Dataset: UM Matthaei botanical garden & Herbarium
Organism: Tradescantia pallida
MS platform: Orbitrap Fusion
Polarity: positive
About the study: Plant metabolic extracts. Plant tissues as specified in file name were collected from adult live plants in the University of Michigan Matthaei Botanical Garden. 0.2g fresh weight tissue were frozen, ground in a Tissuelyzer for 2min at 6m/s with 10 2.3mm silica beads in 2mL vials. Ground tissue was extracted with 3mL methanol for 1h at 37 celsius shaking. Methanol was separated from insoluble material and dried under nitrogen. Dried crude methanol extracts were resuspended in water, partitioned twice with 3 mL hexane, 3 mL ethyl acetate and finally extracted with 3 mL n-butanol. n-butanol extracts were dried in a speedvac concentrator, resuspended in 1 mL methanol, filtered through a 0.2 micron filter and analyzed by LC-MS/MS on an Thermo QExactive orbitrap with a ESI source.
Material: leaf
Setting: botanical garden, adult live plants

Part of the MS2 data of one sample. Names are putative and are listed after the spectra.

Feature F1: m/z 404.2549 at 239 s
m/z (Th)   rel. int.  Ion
404.2542   100        precursor
387.2270   2          C22H31N2O4+ (NH3 lost)
386.2433   2
305.1862   1
234.1124   48         C13H16NO3+ (C9H18N2O lost)
228.2070   32         C12H26N3O+ (C10H8O3 lost)
211.1808   2          C12H23N2O+ (C10H11NO3 lost)
177.0546   30         C10H9O3+
155.1180   2          C8H15N2O+
154.1225   6          C9H16NO+
145.0283   2          C9H5O2+
129.1387   1
Feature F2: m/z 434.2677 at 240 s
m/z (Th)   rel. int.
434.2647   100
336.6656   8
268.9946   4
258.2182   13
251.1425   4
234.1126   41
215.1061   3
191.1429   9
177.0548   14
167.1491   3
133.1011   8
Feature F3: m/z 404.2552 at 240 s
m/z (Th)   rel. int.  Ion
404.2542   100        precursor
387.2271   3          C22H31N2O4+ (NH3 lost)
386.2450   3          C22H32N3O3+ (H2O lost)
305.1862   1
234.1124   54         C13H16NO3+ (C9H18N2O lost)
228.2070   32         C12H26N3O+ (C10H8O3 lost)
211.1805   2
177.0546   29         C10H9O3+
155.1181   2
154.1227   6          C9H16NO+
145.0285   2          C9H5O2+
83.0498    1
Feature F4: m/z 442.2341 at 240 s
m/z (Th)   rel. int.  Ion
442.2339   100        precursor
425.2053   6
322.2125   4          C17H28N3O3+ (C7H4O2 lost)
266.1859   36         C14H24N3O2+ (C10H8O3 lost)
249.1599   3          C14H21N2O2+ (C10H11NO3 lost)
234.1122   56         C13H16NO3+
192.1020   6          C11H14NO2+
177.0548   36         C10H9O3+
172.1447   3          C8H18N3O+
145.0278   4          C9H5O2+
59.9128    2
55.9110    2
Feature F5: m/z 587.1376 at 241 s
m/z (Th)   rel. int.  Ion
587.1368   78         precursor
569.1269   100        C26H26NaO13+ (H2O lost)
569.0389   5
556.1806   3
551.1172   29
533.1022   14
527.1131   9
509.1058   18         C24H22NaO11+ (C2H6O3 lost)
507.5808   3
497.1039   20
491.0932   6
479.0927   13
467.0941   16         C22H20NaO10+ (C4H8O4 lost)
461.0847   3
449.0838   7          C22H18NaO9+ (C4H10O5 lost)
437.0850   5          C21H18NaO9+ (C5H10O5 lost)
407.0751   4          C20H16NaO8+ (C6H12O6 lost)
284.0888   3
159.0591   3
129.8274   2
Feature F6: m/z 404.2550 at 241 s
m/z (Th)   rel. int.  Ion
404.2541   100        precursor
387.2280   2          C22H31N2O4+ (NH3 lost)
386.2422   2
234.1123   55         C13H16NO3+ (C9H18N2O lost)
228.2069   33         C12H26N3O+ (C10H8O3 lost)
211.1803   2
177.0545   28         C10H9O3+
155.1175   2
154.1227   6          C9H16NO+
145.0283   3          C9H5O2+
129.1386   2
112.1123   1
Feature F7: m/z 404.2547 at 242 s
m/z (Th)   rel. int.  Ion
404.2541   100        precursor
387.2273   3          C22H31N2O4+ (NH3 lost)
386.2443   2
254.1848   2
234.1123   54         C13H16NO3+ (C9H18N2O lost)
228.2069   32         C12H26N3O+ (C10H8O3 lost)
211.1800   2          C12H23N2O+ (C10H11NO3 lost)
177.0546   28         C10H9O3+
155.1180   2          C8H15N2O+
154.1226   6          C9H16NO+
145.0283   3          C9H5O2+
129.1388   1
Feature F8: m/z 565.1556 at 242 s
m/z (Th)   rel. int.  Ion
547.1445   14
529.1337   29         C26H25O12+ (2 H2O lost)
511.1237   58         C26H23O11+ (3 H2O lost)
499.1237   20         C25H23O11+ (CH6O3 lost)
493.1129   25         C26H21O10+ (H8O4 lost)
481.1133   37         C25H21O10+ (CH8O4 lost)
475.1027   15         C26H19O9+ (H10O5 lost)
469.1136   13         C24H21O10+ (C2H8O4 lost)
463.1026   14         C25H19O9+ (CH10O5 lost)
457.1106   16
451.1010   13
445.0965   13
433.0919   19         C24H17O8+ (C2H12O6 lost)
427.1025   92         C22H19O9+ (C4H10O5 lost)
409.0916   100
397.0921   22         C21H17O8+ (C5H12O6 lost)
391.0808   49
379.0811   67
349.0705   25
337.0704   21         C19H13O6+
325.0705   40         C18H13O6+
295.0608   13         C17H11O5+
Feature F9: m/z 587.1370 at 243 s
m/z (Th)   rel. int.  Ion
587.1371   100        precursor
569.1265   97         C26H26NaO13+ (H2O lost)
551.1160   30
533.1061   11
527.1164   9          C24H24NaO12+ (C2H4O2 lost)
515.0933   3
509.1056   14         C24H22NaO11+ (C2H6O3 lost)
497.1054   15         C23H22NaO11+ (C3H6O3 lost)
491.0956   4
479.0952   17         C23H20NaO10+ (C3H8O4 lost)
467.0945   20         C22H20NaO10+ (C4H8O4 lost)
461.0847   5
449.0849   12         C22H18NaO9+ (C4H10O5 lost)
437.0869   6
431.0753   4          C24H15O8+ (C2H13NaO6 lost)
407.0720   3
Feature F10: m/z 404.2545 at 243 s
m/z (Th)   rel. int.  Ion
404.2542   100        precursor
387.2290   2          C22H31N2O4+ (NH3 lost)
386.2451   2
305.1855   2
254.1855   1
234.1124   55         C13H16NO3+ (C9H18N2O lost)
228.2070   31         C12H26N3O+ (C10H8O3 lost)
211.1801   2
177.0546   29         C10H9O3+
155.1178   2
154.1225   5          C9H16NO+
145.0283   3          C9H5O2+
129.1384   1
Feature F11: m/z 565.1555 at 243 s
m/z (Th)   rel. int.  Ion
547.1445   10
529.1346   28         C26H25O12+ (2 H2O lost)
511.1236   56         C26H23O11+ (3 H2O lost)
499.1249   23         C25H23O11+ (CH6O3 lost)
493.1107   24
481.1131   37         C25H21O10+ (CH8O4 lost)
475.1076   12         C19H23O14+ (C7H6 lost)
463.1032   10         C25H19O9+ (CH10O5 lost)
457.1054   11
433.0898   20
427.1027   90         C22H19O9+ (C4H10O5 lost)
409.0913   100
403.0814   10         C23H15O7+ (C3H14O7 lost)
397.0909   11         C21H17O8+ (C5H12O6 lost)
391.0807   47
379.0805   59
361.0709   10
349.0703   16
337.0705   17         C19H13O6+
325.0699   35         C18H13O6+
307.0599   11         C18H11O5+
295.0604   14         C17H11O5+
Feature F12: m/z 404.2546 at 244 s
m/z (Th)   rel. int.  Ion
404.2541   100        precursor
387.2275   2
386.2440   2
234.1123   57         C13H16NO3+ (C9H18N2O lost)
228.2070   28         C12H26N3O+ (C10H8O3 lost)
211.1809   2
177.0546   28         C10H9O3+
155.1180   2
154.1225   6          C9H16NO+
145.0282   3          C9H5O2+
129.1389   1
Feature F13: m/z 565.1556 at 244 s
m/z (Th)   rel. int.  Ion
529.1318   24
511.1241   43         C26H23O11+ (3 H2O lost)
499.1229   23         C25H23O11+ (CH6O3 lost)
493.1133   22         C26H21O10+ (H8O4 lost)
481.1138   36         C25H21O10+ (CH8O4 lost)
475.1045   14         C26H19O9+ (H10O5 lost)
469.1140   13         C24H21O10+ (C2H8O4 lost)
463.1008   14
457.1077   15
451.1042   12         C24H19O9+ (C2H10O5 lost)
433.0918   19         C24H17O8+ (C2H12O6 lost)
427.1021   74         C22H19O9+ (C4H10O5 lost)
409.0913   100
397.0913   24         C21H17O8+ (C5H12O6 lost)
391.0820   45
379.0808   67
361.0686   11
355.0810   11         C19H15O7+
349.0708   18
337.0705   15         C19H13O6+
325.0709   29         C18H13O6+
307.0603   16         C18H11O5+
Feature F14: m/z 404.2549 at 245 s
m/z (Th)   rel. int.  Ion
404.2541   100        precursor
387.2288   2          C22H31N2O4+ (NH3 lost)
386.2441   2
254.1852   1
234.1123   56         C13H16NO3+ (C9H18N2O lost)
228.2070   27         C12H26N3O+ (C10H8O3 lost)
211.1812   2
177.0546   27         C10H9O3+
155.1182   1
154.1225   5          C9H16NO+
145.0284   2          C9H5O2+
129.1385   1
Feature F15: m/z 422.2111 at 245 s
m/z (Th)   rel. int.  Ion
422.2108   100        precursor
405.1846   5          C21H29N2O4S+ (NH3 lost)
336.6731   4
246.1635   30         C11H24N3OS+ (C10H8O3 lost)
234.1124   78         C13H16NO3+ (C8H16N2OS lost)
193.1603   5
177.0549   31         C10H9O3+
86.1171    3
82.8824    4
72.0816    3          C4H10N+
Feature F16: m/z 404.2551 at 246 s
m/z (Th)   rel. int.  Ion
404.2542   100        precursor
387.2282   3          C22H31N2O4+ (NH3 lost)
386.2440   2
234.1124   62         C13H16NO3+ (C9H18N2O lost)
228.2070   25         C12H26N3O+ (C10H8O3 lost)
211.1808   2
177.0546   27         C10H9O3+
155.1181   2
154.1226   5          C9H16NO+
145.0285   2
129.1388   1
Feature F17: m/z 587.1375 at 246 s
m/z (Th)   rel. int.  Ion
587.1374   100        precursor
569.1268   80         C26H26NaO13+ (H2O lost)
551.1154   26
533.1051   9
527.1118   5
509.1051   19         C24H22NaO11+ (C2H6O3 lost)
497.1049   19         C23H22NaO11+ (C3H6O3 lost)
479.0934   16
475.4364   5
467.0942   16         C22H20NaO10+ (C4H8O4 lost)
449.0835   5          C22H18NaO9+ (C4H10O5 lost)
437.0859   8
377.0655   3          C19H14NaO7+
203.8985   3
87.9281    4
64.0589    3
Feature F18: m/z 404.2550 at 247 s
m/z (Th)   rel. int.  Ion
404.2542   100        precursor
387.2281   3          C22H31N2O4+ (NH3 lost)
386.2437   2
234.1124   65         C13H16NO3+ (C9H18N2O lost)
228.2070   23         C12H26N3O+ (C10H8O3 lost)
211.1799   1
177.0546   24         C10H9O3+
155.1180   1
154.1227   5          C9H16NO+
145.0286   2
Feature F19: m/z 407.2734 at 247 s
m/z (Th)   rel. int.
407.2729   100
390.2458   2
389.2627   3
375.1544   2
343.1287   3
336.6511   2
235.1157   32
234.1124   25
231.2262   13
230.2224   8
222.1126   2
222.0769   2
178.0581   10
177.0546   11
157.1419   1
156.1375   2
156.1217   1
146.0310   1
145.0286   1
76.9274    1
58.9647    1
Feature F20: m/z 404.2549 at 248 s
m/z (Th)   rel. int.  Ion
404.2540   100        precursor
387.2277   3          C22H31N2O4+ (NH3 lost)
386.2439   2
234.1123   68         C13H16NO3+ (C9H18N2O lost)
228.2070   23         C12H26N3O+ (C10H8O3 lost)
177.0545   24         C10H9O3+
155.1182   2
154.1226   6          C9H16NO+
145.0281   2
Feature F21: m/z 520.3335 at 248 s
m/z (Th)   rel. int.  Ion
503.3061   14         C22H47O12+ (NH3 lost)
239.1485   2
221.1383   2          C10H21O5+ (*CCOCCOCCOCCOCCO)
177.1122   26         C8H17O4+ (*CCOCCOCCOCCO)
133.0860   83         C6H13O3+ (*CCOCCOCCO)
131.0705   6          C6H11O3+
107.0709   2
89.0602    100        C4H9O2+ (*CCOCCO)
87.0447    9          C4H7O2+
Feature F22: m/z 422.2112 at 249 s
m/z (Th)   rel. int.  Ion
422.2104   100        precursor
336.9661   4
336.6731   5
246.1628   23         C16H22O2+•
234.1122   65         C13H16NO3+ (C8H16N2OS lost)
177.0547   29         C10H9O3+
172.0786   5          C8H14NOS+
157.8067   3
117.1465   4
75.1030    3
71.0852    3          C5H11+
66.0954    3
65.0134    3          C3HN2+
Feature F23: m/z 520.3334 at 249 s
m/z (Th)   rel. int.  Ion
507.4029   4
503.3081   11         C22H47O12+ (NH3 lost)
177.1119   34         C8H17O4+ (*CCOCCOCCOCCO)
133.0860   83         C6H13O3+ (*CCOCCOCCO)
89.0602    100        C4H9O2+ (*CCOCCO)
87.0450    7          C4H7O2+
73.0204    3
Feature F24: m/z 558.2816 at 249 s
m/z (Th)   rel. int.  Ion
558.2809   100        precursor
493.9416   4
468.1047   5
443.1196   4
352.2231   47         C18H30N3O4+
335.1967   6          C18H27N2O4+
264.1230   46         C14H18NO4+
259.0273   5
207.0650   65         C11H11O4+
175.0386   9          C10H7O3+
112.1109   4
110.9308   4
82.8902    4
82.8859    4
51.0581    3
Feature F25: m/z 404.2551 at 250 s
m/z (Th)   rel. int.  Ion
404.2541   100        precursor
387.2271   3          C22H31N2O4+ (NH3 lost)
386.2427   2
234.1123   71         C13H16NO3+ (C9H18N2O lost)
228.2069   22         C12H26N3O+ (C10H8O3 lost)
177.0546   23         C10H9O3+
154.1224   5          C9H16NO+
145.0288   2

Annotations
F1 (404.2549): Likely formula C22H33N3O4 ([M+H]+, ion C22H34N3O4+).
Chance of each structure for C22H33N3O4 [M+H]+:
  CC=C(C)C(=O)NCCCCNCCCNC(=O)C=Cc1ccc(O)c(OC)c1 (in silico) (0.13)
  not listed (0.87)
F2 (434.2677): No annotation.
F3 (404.2552): Likely formula C22H33N3O4 ([M+H]+, ion C22H34N3O4+).
Chance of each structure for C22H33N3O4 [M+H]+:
  CC=C(C)C(=O)NCCCCNCCCNC(=O)C=Cc1ccc(O)c(OC)c1 (in silico) (0.13)
  not listed (0.87)
F4 (442.2341): Likely formula C24H31N3O5 ([M+H]+, ion C24H32N3O5+). Class: Phenols.
Chance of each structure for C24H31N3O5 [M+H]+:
  COc1cc(C=CC(=O)NCCCNCCCCNC(=O)c2ccc(O)cc2)ccc1O (in silico) (0.15)
  not listed (0.85)
F5 (587.1376): [M+Na]+ of C26H28O14. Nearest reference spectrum Schaftoside, O1C(CO)C(O)C(O)C(O)C1c1c(O)c(C2OCC(O)C(O)C2O)c2oc(-c3ccc(O)cc3)cc(=O)c2c1O; the fit is partial, so an isomer is as likely. The spectrum does not separate it from Isoschaftoside (O=c1cc(-c2ccc(O)cc2)oc2c(C3OC(CO)C(O)C(O)C3O)c(O)c(C3OCC(O)C(O)C3O)c(O)c12). Compound class: Phenylpropanoids and polyketides > Flavonoids.
F6 (404.2550): Likely formula C22H33N3O4 ([M+H]+, ion C22H34N3O4+).
Chance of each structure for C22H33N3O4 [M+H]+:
  CC=C(C)C(=O)NCCCCNCCCNC(=O)C=Cc1ccc(O)c(OC)c1 (in silico) (0.13)
  not listed (0.87)
F7 (404.2547): Likely formula C22H33N3O4 ([M+H]+, ion C22H34N3O4+).
Chance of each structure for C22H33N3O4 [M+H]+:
  CC=C(C)C(=O)NCCCCNCCCNC(=O)C=Cc1ccc(O)c(OC)c1 (in silico) (0.13)
  not listed (0.87)
F8 (565.1556): [M+H]+ of Isoschaftoside (C26H28O14); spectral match. O=c1cc(-c2ccc(O)cc2)oc2c(C3OC(CO)C(O)C(O)C3O)c(O)c(C3OCC(O)C(O)C3O)c(O)c12 Ambiguous: Schaftoside (O=c1cc(-c2ccc(O)cc2)oc2c(C3OCC(O)C(O)C3O)c(O)c(C3OC(CO)C(O)C(O)C3O)c(O)c12) fits too. Belongs to Flavonoids.
F9 (587.1370): Formula C26H28O14, ion [M+Na]+. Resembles Schaftoside (O=c1cc(-c2ccc(O)cc2)oc2c(C3OCC(O)C(O)C3O)c(O)c(C3OC(CO)C(O)C(O)C3O)c(O)c12) but not peak for peak; possibly an isomer. The spectrum does not separate it from Isoschaftoside (O=c1cc(-c2ccc(O)cc2)oc2c(C3OC(CO)C(O)C(O)C3O)c(O)c(C3OCC(O)C(O)C3O)c(O)c12). Compound class: Flavonoids.
F10 (404.2545): Likely formula C22H33N3O4 ([M+H]+, ion C22H34N3O4+).
Chance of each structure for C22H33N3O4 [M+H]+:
  CC=C(C)C(=O)NCCCCNCCCNC(=O)C=Cc1ccc(O)c(OC)c1 (in silico) (0.13)
  not listed (0.87)
F11 (565.1555): Isoschaftoside, C26H28O14, [M+H]+, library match (level 2). SMILES O=c1cc(-c2ccc(O)cc2)oc2c(C3OC(CO)C(O)C(O)C3O)c(O)c(C3OCC(O)C(O)C3O)c(O)c12 The spectrum does not separate it from Schaftoside (O=c1cc(-c2ccc(O)cc2)oc2c(C3OCC(O)C(O)C3O)c(O)c(C3OC(CO)C(O)C(O)C3O)c(O)c12). Class: Phenylpropanoids and polyketides > Flavonoids.
F12 (404.2546): Likely formula C22H33N3O4 ([M+H]+, ion C22H34N3O4+).
Chance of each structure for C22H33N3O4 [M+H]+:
  CC=C(C)C(=O)NCCCCNCCCNC(=O)C=Cc1ccc(O)c(OC)c1 (in silico) (0.13)
  not listed (0.87)
F13 (565.1556): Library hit: Isoschaftoside; C26H28O14; [M+H]+; O=c1cc(-c2ccc(O)cc2)oc2c(C3OC(CO)C(O)C(O)C3O)c(O)c(C3OCC(O)C(O)C3O)c(O)c12. Alternative with the same formula: Schaftoside (O=c1cc(-c2ccc(O)cc2)oc2c(C3OCC(O)C(O)C3O)c(O)c(C3OC(CO)C(O)C(O)C3O)c(O)c12). Belongs to Phenylpropanoids and polyketides / Flavonoids.
F14 (404.2549): Likely formula C22H33N3O4 ([M+H]+, ion C22H34N3O4+).
Chance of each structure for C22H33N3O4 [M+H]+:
  CC=C(C)C(=O)NCCCCNCCCNC(=O)C=Cc1ccc(O)c(OC)c1 (in silico) (0.13)
  not listed (0.87)
F15 (422.2111): Likely formula C21H31N3O4S ([M+H]+, ion C21H32N3O4S+). Class: Phenols.
Chance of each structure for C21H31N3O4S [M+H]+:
  COc1cc(C=CC(=O)NCCCNCCCCNC(=O)C=CSC)ccc1O (in silico) (0.12)
  CC=C(S)C(=O)NCCCCNCCCNC(=O)C=Cc1ccc(O)c(OC)c1 (in silico) (0.03)
  not listed (0.85)
F16 (404.2551): Likely formula C22H33N3O4 ([M+H]+, ion C22H34N3O4+).
Chance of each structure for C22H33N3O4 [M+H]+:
  CC=C(C)C(=O)NCCCCNCCCNC(=O)C=Cc1ccc(O)c(OC)c1 (in silico) (0.13)
  not listed (0.87)
F17 (587.1375): Level 3: C26H28O14 | [M+Na]+ | Schaftoside or isomer | O=c1cc(-c2ccc(O)cc2)oc2c(C3OCC(O)C(O)C3O)c(O)c(C3OC(CO)C(O)C(O)C3O)c(O)c12 Alternative with the same formula: Isoschaftoside (O=c1cc(-c2ccc(O)cc2)oc2c(C3OC(CO)C(O)C(O)C3O)c(O)c(C3OCC(O)C(O)C3O)c(O)c12). (Flavonoids)
F18 (404.2550): Likely formula C22H33N3O4 ([M+H]+, ion C22H34N3O4+).
Chance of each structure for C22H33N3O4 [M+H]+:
  CC=C(C)C(=O)NCCCCNCCCNC(=O)C=Cc1ccc(O)c(OC)c1 (in silico) (0.13)
  not listed (0.87)
F19 (407.2734): Not annotated.
F20 (404.2549): Likely formula C22H33N3O4 ([M+H]+, ion C22H34N3O4+).
Chance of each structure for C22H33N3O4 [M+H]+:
  CC=C(C)C(=O)NCCCCNCCCNC(=O)C=Cc1ccc(O)c(OC)c1 (in silico) (0.13)
  not listed (0.87)
F21 (520.3335): undecaethylene glycol, C22H46O12, [M+NH4]+, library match (level 2). SMILES OCCOCCOCCOCCOCCOCCOCCOCCOCCOCCOCCO. Class: Organic oxygen compounds / Organooxygen compounds.
F22 (422.2112): Likely formula C21H31N3O4S ([M+H]+, ion C21H32N3O4S+). Class: Phenols.
Chance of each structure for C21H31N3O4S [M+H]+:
  COc1cc(C=CC(=O)NCCCNCCCCNC(=O)C=CSC)ccc1O (in silico) (0.12)
  CC=C(S)C(=O)NCCCCNCCCNC(=O)C=Cc1ccc(O)c(OC)c1 (in silico) (0.03)
  not listed (0.85)
F23 (520.3334): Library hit: undecaethylene glycol; C22H46O12; [M+NH4]+; OCCOCCOCCOCCOCCOCCOCCOCCOCCOCCOCCO. Class: Organic oxygen compounds / Organooxygen compounds.
F24 (558.2816): Likely formula C29H39N3O8 ([M+H]+, ion C29H40N3O8+).
Chance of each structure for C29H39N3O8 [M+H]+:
  N(1),N(8)-bis(sinapoyl)-spermidine, COc1cc(C=CC(=O)NCCCCNCCCNC(=O)C=Cc2cc(OC)c(O)c(OC)c2)cc(OC)c1O (0.54)
  COc1cc(C=CC(=O)NCCCCN(CCCN)C(=O)C=Cc2cc(OC)c(O)c(OC)c2)cc(OC)c1O (0.11)
  COc1cc(C=CC(=O)NCCCN(CCCCN)C(=O)C=Cc2cc(OC)c(O)c(OC)c2)cc(OC)c1O (0.09)
  not listed (0.26)
F25 (404.2551): Likely formula C22H33N3O4 ([M+H]+, ion C22H34N3O4+).
Chance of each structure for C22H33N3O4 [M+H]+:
  CC=C(C)C(=O)NCCCCNCCCNC(=O)C=Cc1ccc(O)c(OC)c1 (in silico) (0.13)
  not listed (0.87)
